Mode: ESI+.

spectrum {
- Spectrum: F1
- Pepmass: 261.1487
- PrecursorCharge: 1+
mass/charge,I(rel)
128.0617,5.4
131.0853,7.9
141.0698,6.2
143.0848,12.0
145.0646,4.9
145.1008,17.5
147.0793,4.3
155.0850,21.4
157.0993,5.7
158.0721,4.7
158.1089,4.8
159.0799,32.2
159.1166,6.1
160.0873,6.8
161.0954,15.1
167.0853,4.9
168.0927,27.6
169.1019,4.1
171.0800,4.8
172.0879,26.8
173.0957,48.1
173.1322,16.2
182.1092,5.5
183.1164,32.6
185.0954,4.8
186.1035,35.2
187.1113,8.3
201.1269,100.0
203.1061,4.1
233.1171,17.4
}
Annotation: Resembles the [M+H-H2O]+ spectrum of 3-(2,2-dimethyl(2H-3,4,5,6-tetrahydropyran-4-yl))-3-(4-methylphenyl)propanoic acid (Cc1ccc(C(CC(=O)O)C2CCOC(C)(C)C2)cc1, m/z 259.1693); the precursor differs by +O -CH2. That gives C16H21O3+. The scaffold is a hypothesis. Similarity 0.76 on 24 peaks. RT = 9.4 min.
Peaks:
- 203.1061 C13H15O2+ (C3H6O lost)
- 201.1269 C14H17O+ (C2H4O2 lost)
- 187.1113 C13H15O+ (C3H6O2 lost)
- 186.1035 C13H14O+•
- 185.0954 C13H13O+ (C3H8O2 lost)
- 183.1164 C14H15+ (C2H6O3 lost)
- 173.1322 C13H17+ (C3H4O3 lost)
- 173.0957 C12H13O+ (C4H8O2 lost)
- 172.0879 C12H12O+•
- 171.0800 C12H11O+ (C4H10O2 lost)
- 167.0853 C13H11+ (C3H10O3 lost)
- 161.0954 C11H13O+ (C5H8O2 lost)
- 159.1166 C12H15+ (C4H6O3 lost)
- 159.0799 C11H11O+ (C5H10O2 lost)
- 155.0850 C12H11+ (C4H10O3 lost)
- 147.0793 C10H11O+ (C6H10O2 lost)
- 145.1008 C11H13+ (C5H8O3 lost)
- 145.0646 C10H9O+ (C6H12O2 lost)
- 143.0848 C11H11+ (C5H10O3 lost)
- 141.0698 C11H9+ (C5H12O3 lost)
- 131.0853 C10H11+ (C6H10O3 lost)

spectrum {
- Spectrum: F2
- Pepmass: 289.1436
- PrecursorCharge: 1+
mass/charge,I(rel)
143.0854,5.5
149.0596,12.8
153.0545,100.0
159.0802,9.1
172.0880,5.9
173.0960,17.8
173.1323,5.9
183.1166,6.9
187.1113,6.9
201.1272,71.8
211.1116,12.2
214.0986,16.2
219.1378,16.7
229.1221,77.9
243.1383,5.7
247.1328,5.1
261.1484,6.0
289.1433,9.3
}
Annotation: Composition C17H21O4+; not identified further. RT = 9.4 min.
Peaks:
- 289.1433 C17H21O4+ (precursor)
- 261.1484 C16H21O3+ (CO lost)
- 247.1328 C15H19O3+ (C2H2O lost)
- 229.1221 C15H17O2+ (C2H4O2 lost)
- 219.1378 C14H19O2+ (C3H2O2 lost)
- 214.0986 C14H14O2+•
- 211.1116 C15H15O+ (C2H6O3 lost)
- 201.1272 C14H17O+ (C3H4O3 lost)
- 187.1113 C13H15O+ (C4H6O3 lost)
- 183.1166 C14H15+ (C3H6O4 lost)
- 173.1323 C13H17+ (C4H4O4 lost)
- 173.0960 C12H13O+ (C5H8O3 lost)
- 159.0802 C11H11O+ (C6H10O3 lost)
- 153.0545 C8H9O3+ (C9H12O lost)
- 149.0596 C9H9O2+ (C8H12O2 lost)
- 143.0854 C11H11+ (C6H10O4 lost)

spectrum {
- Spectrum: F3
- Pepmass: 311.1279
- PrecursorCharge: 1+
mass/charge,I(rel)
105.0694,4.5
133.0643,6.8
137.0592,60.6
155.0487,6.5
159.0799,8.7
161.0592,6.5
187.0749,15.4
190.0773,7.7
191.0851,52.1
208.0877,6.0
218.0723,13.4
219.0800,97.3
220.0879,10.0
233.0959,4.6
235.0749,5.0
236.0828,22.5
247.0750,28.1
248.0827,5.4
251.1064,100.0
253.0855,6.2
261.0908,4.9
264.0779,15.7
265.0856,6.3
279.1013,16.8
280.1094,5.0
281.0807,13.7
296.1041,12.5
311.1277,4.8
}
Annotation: Composition C19H19O4+; not identified further. RT = 9.4 min.
Peaks:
- 311.1277 C19H19O4+ (precursor)
- 279.1013 C18H15O3+ (CH4O lost)
- 265.0856 C17H13O3+ (C2H6O lost)
- 264.0779 C17H12O3+•
- 261.0908 C18H13O2+ (CH6O2 lost)
- 253.0855 C16H13O3+ (C3H6O lost)
- 251.1064 C17H15O2+ (C2H4O2 lost)
- 247.0750 C17H11O2+ (C2H8O2 lost)
- 236.0828 C16H12O2+•
- 235.0749 C16H11O2+ (C3H8O2 lost)
- 233.0959 C17H13O+ (C2H6O3 lost)
- 220.0879 C16H12O+•
- 219.0800 C16H11O+ (C3H8O3 lost)
- 218.0723 C16H10O+•
- 191.0851 C15H11+ (C4H8O4 lost)
- 187.0749 C12H11O2+ (C7H8O2 lost)
- 161.0592 C10H9O2+ (C9H10O2 lost)
- 159.0799 C11H11O+ (C8H8O3 lost)
- 155.0487 C11H7O+ (C8H12O3 lost)
- 137.0592 C8H9O2+ (C11H10O2 lost)
- 133.0643 C9H9O+ (C10H10O3 lost)
- 105.0694 C8H9+

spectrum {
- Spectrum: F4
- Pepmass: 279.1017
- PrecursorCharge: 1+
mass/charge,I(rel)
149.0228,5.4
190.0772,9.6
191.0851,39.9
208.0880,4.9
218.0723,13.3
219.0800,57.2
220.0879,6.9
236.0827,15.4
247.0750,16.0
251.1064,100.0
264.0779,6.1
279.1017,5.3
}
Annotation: Composition C18H15O3+; not identified further. RT = 9.4 min.
Peaks:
- 279.1017 C18H15O3+ (precursor)
- 251.1064 C17H15O2+ (CO lost)
- 247.0750 C17H11O2+ (CH4O lost)
- 236.0827 C16H12O2+•
- 219.0800 C16H11O+ (C2H4O2 lost)
- 218.0723 C16H10O+•
- 191.0851 C15H11+ (C3H4O3 lost)
- 149.0228 C8H5O3+ (C10H10 lost)

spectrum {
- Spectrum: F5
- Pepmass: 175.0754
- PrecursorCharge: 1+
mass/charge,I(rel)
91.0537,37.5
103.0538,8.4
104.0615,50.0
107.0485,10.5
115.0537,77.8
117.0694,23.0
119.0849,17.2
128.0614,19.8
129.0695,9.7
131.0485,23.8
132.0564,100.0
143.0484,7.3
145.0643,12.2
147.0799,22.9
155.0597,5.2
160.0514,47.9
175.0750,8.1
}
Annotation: Composition C11H11O2+; not identified further. RT = 9.5 min.
Peaks:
- 175.0750 C11H11O2+ (precursor)
- 160.0514 C10H8O2+•
- 147.0799 C10H11O+ (CO lost)
- 145.0643 C10H9O+ (CH2O lost)
- 143.0484 C10H7O+ (CH4O lost)
- 132.0564 C9H8O+•
- 131.0485 C9H7O+ (C2H4O lost)
- 129.0695 C10H9+ (CH2O2 lost)
- 128.0614 C10H8+•
- 119.0849 C9H11+ (C2O2 lost)
- 117.0694 C9H9+ (C2H2O2 lost)
- 115.0537 C9H7+ (C2H4O2 lost)
- 107.0485 C7H7O+ (C4H4O lost)
- 104.0615 C8H8+•
- 103.0538 C8H7+ (C3H4O2 lost)
- 91.0537 C7H7+ (C4H4O2 lost)

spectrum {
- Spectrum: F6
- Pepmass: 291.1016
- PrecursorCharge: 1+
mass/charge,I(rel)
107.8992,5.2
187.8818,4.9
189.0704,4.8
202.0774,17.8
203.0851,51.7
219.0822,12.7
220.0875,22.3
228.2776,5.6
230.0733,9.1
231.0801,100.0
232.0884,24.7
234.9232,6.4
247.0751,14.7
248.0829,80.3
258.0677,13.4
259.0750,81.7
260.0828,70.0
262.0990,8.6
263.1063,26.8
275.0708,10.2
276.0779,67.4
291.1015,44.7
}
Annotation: Composition C19H15O3+; not identified further. RT = 9.5 min.
Peaks:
- 291.1015 C19H15O3+ (precursor)
- 276.0779 C18H12O3+•
- 263.1063 C18H15O2+ (CO lost)
- 260.0828 C18H12O2+•
- 259.0750 C18H11O2+ (CH4O lost)
- 248.0829 C17H12O2+•
- 247.0751 C17H11O2+ (C2H4O lost)
- 231.0801 C17H11O+ (C2H4O2 lost)
- 220.0875 C16H12O+•
- 203.0851 C16H11+ (C3H4O3 lost)
- 202.0774 C16H10+•

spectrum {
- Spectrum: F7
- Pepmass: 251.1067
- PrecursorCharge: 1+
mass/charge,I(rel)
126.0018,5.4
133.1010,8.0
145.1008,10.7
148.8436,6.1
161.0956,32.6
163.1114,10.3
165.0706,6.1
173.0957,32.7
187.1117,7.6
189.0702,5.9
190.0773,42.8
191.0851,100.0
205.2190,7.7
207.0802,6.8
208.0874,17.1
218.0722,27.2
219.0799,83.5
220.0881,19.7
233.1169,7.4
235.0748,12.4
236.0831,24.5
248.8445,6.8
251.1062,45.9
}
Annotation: Composition C17H15O2+; not identified further. RT = 9.5 min.
Peaks:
- 251.1062 C17H15O2+ (precursor)
- 236.0831 C16H12O2+•
- 235.0748 C16H11O2+ (CH4 lost)
- 220.0881 C16H12O+•
- 219.0799 C16H11O+ (CH4O lost)
- 218.0722 C16H10O+•
- 208.0874 C15H12O+•
- 207.0802 C15H11O+ (C2H4O lost)
- 191.0851 C15H11+ (C2H4O2 lost)
- 190.0773 C15H10+•

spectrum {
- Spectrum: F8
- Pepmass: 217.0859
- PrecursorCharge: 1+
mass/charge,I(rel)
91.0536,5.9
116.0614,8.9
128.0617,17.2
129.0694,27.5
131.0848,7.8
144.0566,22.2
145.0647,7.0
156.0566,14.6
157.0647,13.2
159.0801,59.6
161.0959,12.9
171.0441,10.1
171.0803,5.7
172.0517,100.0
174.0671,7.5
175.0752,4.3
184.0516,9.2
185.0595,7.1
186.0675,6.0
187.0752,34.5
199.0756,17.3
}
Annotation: Composition C13H13O3+; not identified further. May be an in-source fragment. RT = 9.5 min.
Peaks:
- 187.0752 C12H11O2+ (CH2O lost)
- 185.0595 C12H9O2+ (CH4O lost)
- 175.0752 C11H11O2+ (C2H2O lost)
- 172.0517 C11H8O2+•
- 171.0803 C12H11O+ (CH2O2 lost)
- 171.0441 C11H7O2+ (C2H6O lost)
- 161.0959 C11H13O+ (C2O2 lost)
- 159.0801 C11H11O+ (C2H2O2 lost)
- 157.0647 C11H9O+ (C2H4O2 lost)
- 156.0566 C11H8O+•
- 145.0647 C10H9O+ (C3H4O2 lost)
- 144.0566 C10H8O+•
- 131.0848 C10H11+ (C3H2O3 lost)
- 129.0694 C10H9+ (C3H4O3 lost)
- 128.0617 C10H8+•
- 91.0536 C7H7+ (C6H6O3 lost)

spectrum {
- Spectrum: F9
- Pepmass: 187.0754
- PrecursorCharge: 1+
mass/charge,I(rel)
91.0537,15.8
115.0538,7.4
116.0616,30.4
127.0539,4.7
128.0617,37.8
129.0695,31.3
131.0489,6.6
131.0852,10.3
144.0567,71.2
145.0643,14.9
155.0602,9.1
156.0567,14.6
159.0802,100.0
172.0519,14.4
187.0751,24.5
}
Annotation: Composition C12H11O2+; not identified further. RT = 9.5 min.
Peaks:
- 187.0751 C12H11O2+ (precursor)
- 172.0519 C11H8O2+•
- 159.0802 C11H11O+ (CO lost)
- 156.0567 C11H8O+•
- 145.0643 C10H9O+ (C2H2O lost)
- 144.0567 C10H8O+•
- 131.0852 C10H11+ (C2O2 lost)
- 131.0489 C9H7O+ (C3H4O lost)
- 129.0695 C10H9+ (C2H2O2 lost)
- 128.0617 C10H8+•
- 127.0539 C10H7+ (C2H4O2 lost)
- 116.0616 C9H8+•
- 115.0538 C9H7+ (C3H4O2 lost)
- 91.0537 C7H7+ (C5H4O2 lost)

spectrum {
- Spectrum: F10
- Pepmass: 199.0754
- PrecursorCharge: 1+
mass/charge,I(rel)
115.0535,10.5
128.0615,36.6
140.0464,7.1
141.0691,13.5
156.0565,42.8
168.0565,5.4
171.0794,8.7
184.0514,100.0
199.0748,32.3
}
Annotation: Composition C13H11O2+; not identified further. RT = 9.5 min.
Peaks:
- 199.0748 C13H11O2+ (precursor)
- 184.0514 C12H8O2+•
- 171.0794 C12H11O+ (CO lost)
- 156.0565 C11H8O+•
- 141.0691 C11H9+ (C2H2O2 lost)
- 128.0615 C10H8+•
- 115.0535 C9H7+ (C4H4O2 lost)

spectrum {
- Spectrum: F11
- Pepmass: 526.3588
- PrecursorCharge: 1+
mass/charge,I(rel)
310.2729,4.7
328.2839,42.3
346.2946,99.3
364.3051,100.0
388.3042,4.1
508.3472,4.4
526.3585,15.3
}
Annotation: Composition C25H52NO10+; not identified further. Likely class: Fatty Acyls. RT = 9.6 min.
Peaks:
- 526.3585 C25H52NO10+ (precursor)
- 508.3472 C25H50NO9+ (H2O lost)
- 388.3042 C21H42NO5+ (C4H10O5 lost)
- 364.3051 C19H42NO5+ (C6H10O5 lost)
- 346.2946 C19H40NO4+ (C6H12O6 lost)
- 328.2839 C19H38NO3+ (C6H14O7 lost)

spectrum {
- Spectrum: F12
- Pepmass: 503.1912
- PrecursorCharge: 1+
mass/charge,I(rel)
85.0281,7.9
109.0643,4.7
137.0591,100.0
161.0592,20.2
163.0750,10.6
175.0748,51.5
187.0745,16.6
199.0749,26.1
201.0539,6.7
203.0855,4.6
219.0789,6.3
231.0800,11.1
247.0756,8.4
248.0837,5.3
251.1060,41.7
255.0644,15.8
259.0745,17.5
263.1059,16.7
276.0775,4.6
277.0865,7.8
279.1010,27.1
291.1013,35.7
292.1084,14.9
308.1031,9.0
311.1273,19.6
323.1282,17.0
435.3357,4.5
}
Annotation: Composition C26H31O10+; not identified further. RT = 9.6 min.
Peaks:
- 311.1273 C19H19O4+ (C7H12O6 lost)
- 292.1084 C19H16O3+•
- 291.1013 C19H15O3+
- 279.1010 C18H15O3+
- 263.1059 C18H15O2+
- 259.0745 C18H11O2+
- 255.0644 C15H11O4+
- 251.1060 C17H15O2+
- 231.0800 C17H11O+
- 219.0789 C16H11O+
- 203.0855 C16H11+
- 201.0539 C12H9O3+
- 199.0749 C13H11O2+
- 187.0745 C12H11O2+
- 175.0748 C11H11O2+
- 163.0750 C10H11O2+
- 161.0592 C10H9O2+
- 137.0591 C8H9O2+
- 109.0643 C7H9O+
- 85.0281 C4H5O2+

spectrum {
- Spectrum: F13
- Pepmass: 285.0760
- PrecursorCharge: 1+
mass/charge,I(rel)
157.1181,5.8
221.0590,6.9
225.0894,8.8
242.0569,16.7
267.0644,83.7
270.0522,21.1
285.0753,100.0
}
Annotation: C16H13O5+; most likely C16H12O5 as [M+H]+. No structure assigned. RT = 9.6 min.
Peaks:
- 285.0753 C16H13O5+ (precursor)
- 267.0644 C16H11O4+ (H2O lost)
- 242.0569 C14H10O4+•
- 221.0590 C15H9O2+ (CH2O2 + H2O lost)

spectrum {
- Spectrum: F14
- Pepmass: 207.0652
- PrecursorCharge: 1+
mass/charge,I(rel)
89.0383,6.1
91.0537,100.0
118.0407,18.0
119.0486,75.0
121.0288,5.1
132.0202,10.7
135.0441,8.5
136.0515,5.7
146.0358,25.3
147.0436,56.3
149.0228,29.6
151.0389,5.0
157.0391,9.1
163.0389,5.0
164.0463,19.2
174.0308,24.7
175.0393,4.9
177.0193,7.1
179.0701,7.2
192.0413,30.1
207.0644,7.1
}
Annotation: Composition C11H11O4+; not identified further. Likely class: Cinnamic acids and derivatives. RT = 9.6 min.
Peaks:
- 207.0644 C11H11O4+ (precursor)
- 192.0413 C10H8O4+•
- 179.0701 C10H11O3+ (CO lost)
- 174.0308 C10H6O3+•
- 164.0463 C9H8O3+•
- 163.0389 C9H7O3+ (C2H4O lost)
- 151.0389 C8H7O3+ (C3H4O lost)
- 149.0228 C8H5O3+ (C3H6O lost)
- 147.0436 C9H7O2+ (C2H4O2 lost)
- 146.0358 C9H6O2+•
- 135.0441 C8H7O2+ (C3H4O2 lost)
- 121.0288 C7H5O2+ (C4H6O2 lost)
- 119.0486 C8H7O+ (C3H4O3 lost)
- 118.0407 C8H6O+•
- 91.0537 C7H7+ (C4H4O4 lost)
- 89.0383 C7H5+ (C4H6O4 lost)

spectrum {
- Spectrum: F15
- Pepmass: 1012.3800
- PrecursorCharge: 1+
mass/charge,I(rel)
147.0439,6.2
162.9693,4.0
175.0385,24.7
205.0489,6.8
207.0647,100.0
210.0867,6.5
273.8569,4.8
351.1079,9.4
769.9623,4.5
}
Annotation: Unknown. RT = 9.6 min

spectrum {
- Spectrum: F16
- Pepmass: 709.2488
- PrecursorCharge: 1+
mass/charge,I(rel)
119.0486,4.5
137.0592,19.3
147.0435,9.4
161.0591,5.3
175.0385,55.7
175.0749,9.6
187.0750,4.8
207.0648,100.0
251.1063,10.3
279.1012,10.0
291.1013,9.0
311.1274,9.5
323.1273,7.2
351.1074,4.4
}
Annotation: Composition C37H41O14+; not identified further. Likely class: 2-arylbenzofuran flavonoids. RT = 9.6 min.
Peaks:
- 323.1273 C20H19O4+
- 311.1274 C19H19O4+
- 291.1013 C19H15O3+
- 279.1012 C18H15O3+
- 251.1063 C17H15O2+
- 207.0648 C11H11O4+
- 187.0750 C12H11O2+
- 175.0749 C11H11O2+
- 175.0385 C10H7O3+
- 161.0591 C10H9O2+
- 147.0435 C9H7O2+
- 137.0592 C8H9O2+
- 119.0486 C8H7O+

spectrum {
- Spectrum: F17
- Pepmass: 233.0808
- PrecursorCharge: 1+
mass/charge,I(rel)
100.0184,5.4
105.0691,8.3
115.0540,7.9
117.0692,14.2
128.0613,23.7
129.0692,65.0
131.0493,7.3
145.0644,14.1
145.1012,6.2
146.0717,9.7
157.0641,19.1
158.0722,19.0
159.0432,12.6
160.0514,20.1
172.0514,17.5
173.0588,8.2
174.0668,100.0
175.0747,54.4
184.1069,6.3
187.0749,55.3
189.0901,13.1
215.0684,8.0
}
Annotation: C13H13O4+; most likely C13H12O4 as [M+H]+. No structure assigned. RT = 9.6 min.
Peaks:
- 215.0684 C13H11O3+ (H2O lost)
- 189.0901 C12H13O2+ (CO2 lost)
- 187.0749 C12H11O2+ (CH2O2 lost)
- 175.0747 C11H11O2+ (C2H2O2 lost)
- 174.0668 C11H10O2+•
- 173.0588 C11H9O2+ (C2H4O2 lost)
- 172.0514 C11H8O2+•
- 160.0514 C10H8O2+•
- 159.0432 C10H7O2+ (C3H6O2 lost)
- 158.0722 C11H10O+•
- 157.0641 C11H9O+ (C2H4O3 lost)
- 145.1012 C11H13+ (C2O4 lost)
- 145.0644 C10H9O+ (C3H4O3 lost)
- 131.0493 C9H7O+ (C4H6O3 lost)
- 129.0692 C10H9+ (C3H4O4 lost)
- 128.0613 C10H8+•
- 117.0692 C9H9+ (C4H4O4 lost)
- 115.0540 C9H7+ (C4H6O4 lost)
- 105.0691 C8H9+ (C5H4O4 lost)

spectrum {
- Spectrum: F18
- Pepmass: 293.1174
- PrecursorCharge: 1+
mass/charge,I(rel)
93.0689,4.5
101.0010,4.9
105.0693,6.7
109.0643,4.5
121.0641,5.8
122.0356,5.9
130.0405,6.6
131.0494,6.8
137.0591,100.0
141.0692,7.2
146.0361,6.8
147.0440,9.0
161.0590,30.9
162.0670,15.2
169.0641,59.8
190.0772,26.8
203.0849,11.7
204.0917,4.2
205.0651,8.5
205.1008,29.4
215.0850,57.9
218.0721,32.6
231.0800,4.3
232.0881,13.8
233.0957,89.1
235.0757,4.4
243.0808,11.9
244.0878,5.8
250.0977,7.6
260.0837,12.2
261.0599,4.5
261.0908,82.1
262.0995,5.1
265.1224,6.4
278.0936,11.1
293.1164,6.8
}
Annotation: Composition C19H17O3+; not identified further. RT = 9.6 min.
Peaks:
- 293.1164 C19H17O3+ (precursor)
- 261.0908 C18H13O2+ (CH4O lost)
- 233.0957 C17H13O+ (C2H4O2 lost)
- 232.0881 C17H12O+•
- 231.0800 C17H11O+ (C2H6O2 lost)
- 218.0721 C16H10O+•
- 215.0850 C17H11+ (C2H6O3 lost)
- 205.1008 C16H13+ (C3H4O3 lost)
- 203.0849 C16H11+ (C3H6O3 lost)
- 190.0772 C15H10+•
- 169.0641 C12H9O+ (C7H8O2 lost)
- 162.0670 C10H10O2+•
- 161.0590 C10H9O2+ (C9H8O lost)
- 147.0440 C9H7O2+ (C10H10O lost)
- 141.0692 C11H9+ (C8H8O3 lost)
- 137.0591 C8H9O2+ (C11H8O lost)
- 131.0494 C9H7O+ (C10H10O2 lost)
- 121.0641 C8H9O+ (C11H8O2 lost)
- 109.0643 C7H9O+ (C12H8O2 lost)
- 105.0693 C8H9+ (C11H8O3 lost)
- 93.0689 C7H9+

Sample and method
Species: Sorghum bicolor
Instrument: Orbitrap Fusion
Preparation in this study: Roots ground under dry ice, methanol-chloroform-water extraction, polar phase concentrated 5x; Acquity HSS T3 UPLC, water/acetonitrile with formic acid, Orbitrap Fusion, positive ESI, data-dependent HCD MS2.
Strain: accession PI56
Method: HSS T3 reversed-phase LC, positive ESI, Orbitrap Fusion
Material: root
Data set: Sorghum Root Metabolomics
Keywords: Sorghum, root, plant
